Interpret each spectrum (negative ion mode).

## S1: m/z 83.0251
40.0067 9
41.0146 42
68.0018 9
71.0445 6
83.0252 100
C3H3N2O-; most likely C3H4N2O as [M-H]-. No structure assigned. (p = 0.99). Retention 741 s. Energy setting: 77.
Assigned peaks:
- 68.0018: C2N2O-•
- 83.0252: precursor
Chance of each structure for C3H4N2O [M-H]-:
- N-cyanoacetamide, CC(=O)NC#N: 0.43
- other: 0.57

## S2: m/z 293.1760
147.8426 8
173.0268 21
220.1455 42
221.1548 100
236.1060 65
Composition C17H25O4-; not identified further. Likely class: Prenol lipids. (p = 1.00). Retention 742 s. Energy setting: 77.
Assigned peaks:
- 221.1548: C14H21O2- (C3H4O2 lost)
- 236.1060: C13H16O4-•
Chance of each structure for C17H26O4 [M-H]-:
- Embelin, CCCCCCCC=CCCc1c(O)c(O)cc(O)c1O: 0.25
- other: 0.75

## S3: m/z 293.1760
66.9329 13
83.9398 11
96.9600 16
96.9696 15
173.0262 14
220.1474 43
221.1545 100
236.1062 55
C17H25O4-; most likely C17H26O4 as [M-H]-. No structure assigned. (p = 0.96). Retention 746 s. Energy setting: 77.
Assigned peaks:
- 220.1474: C14H20O2-•
- 221.1545: C14H21O2- (C3H4O2 lost)
- 236.1062: C13H16O4-•
Chance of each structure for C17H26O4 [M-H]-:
- CC(C)(C)C1=CC(O)(CCC(=O)O)C=C(C(C)(C)C)C1=O: 0.28
- ethyl 2,5-ditert-butyl-3,4-dihydroxybenzoate, CCOC(=O)c1cc(C(C)(C)C)c(O)c(O)c1C(C)(C)C: 0.04
- CCOC(=O)C1=CC(O)(C(C)(C)C)C(=O)C(C(C)(C)C)=C1: 0.03
- other: 0.65

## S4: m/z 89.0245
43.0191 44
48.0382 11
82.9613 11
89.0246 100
Composition C3H5O3-; not identified further. (p = 1.00). Retention 746 s. Energy setting: 77.
Assigned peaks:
- 43.0191: C2H3O- (CH2O2 lost)
- 89.0246: precursor

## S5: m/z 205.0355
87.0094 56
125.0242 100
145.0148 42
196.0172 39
Composition C7H9O7-; not identified further. (p = 0.98). Retention 746 s. Energy setting: 77.
Assigned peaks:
- 87.0094: C3H3O3-
- 125.0242: C6H5O3- (CH4O4 lost)
- 145.0148: C5H5O5- (C2H4O2 lost)

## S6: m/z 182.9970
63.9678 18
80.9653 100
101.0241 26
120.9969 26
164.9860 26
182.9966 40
Composition C4H7O6S-; not identified further. (p = 1.00). Retention 748 s. Energy setting: 77.
Assigned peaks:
- 80.9653: HO3S-
- 101.0241: C4H5O3- (H2O3S lost)
- 120.9969: C3H5O3S- (CH2O3 lost)
- 164.9860: C4H5O5S- (H2O lost)
- 182.9966: precursor

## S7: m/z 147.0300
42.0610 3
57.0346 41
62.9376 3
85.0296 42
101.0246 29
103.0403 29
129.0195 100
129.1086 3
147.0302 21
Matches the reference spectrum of 2-Hydroxyglutaric acid. Formula C5H8O5, ion [M-H]-, structure O=C(O)CCC(O)C(=O)O. Alternative with the same formula: 3-Hydroxyglutaric acid (O=C(O)CC(O)CC(=O)O). Belongs to Hydroxy acids and derivatives. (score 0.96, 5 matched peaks). Retention 749 s. Energy setting: 77.
Assigned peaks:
- 57.0346: C3H5O- (C2H2O4 lost)
- 85.0296: C4H5O2- (CH2O3 lost)
- 101.0246: C4H5O3- (CH2O2 lost)
- 103.0403: C4H7O3- (CO2 lost)
- 129.0195: C5H5O4- (H2O lost)
- 147.0302: precursor

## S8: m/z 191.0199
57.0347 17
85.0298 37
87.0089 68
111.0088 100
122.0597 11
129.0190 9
[M-H]-, C6H8O7, O=C(O)CC(O)(CC(=O)O)C(=O)O, Citric acid [level 2]. (Carboxylic acids and derivatives). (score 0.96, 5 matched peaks). Retention 749 s. Energy setting: 77.
Assigned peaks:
- 57.0347: C3H5O-
- 85.0298: C4H5O2-
- 87.0089: C3H3O3-
- 111.0088: C5H3O3- (CH4O4 lost)
- 129.0190: C5H5O4- (CH2O3 lost)

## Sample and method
Source: Escherichia coli
MS platform: Thermo Orbitrap Exploris 240
Material: bacterial cell pellet
Treatment: untreated growth control
Time: 0 h
Strain: clinical isolate
Data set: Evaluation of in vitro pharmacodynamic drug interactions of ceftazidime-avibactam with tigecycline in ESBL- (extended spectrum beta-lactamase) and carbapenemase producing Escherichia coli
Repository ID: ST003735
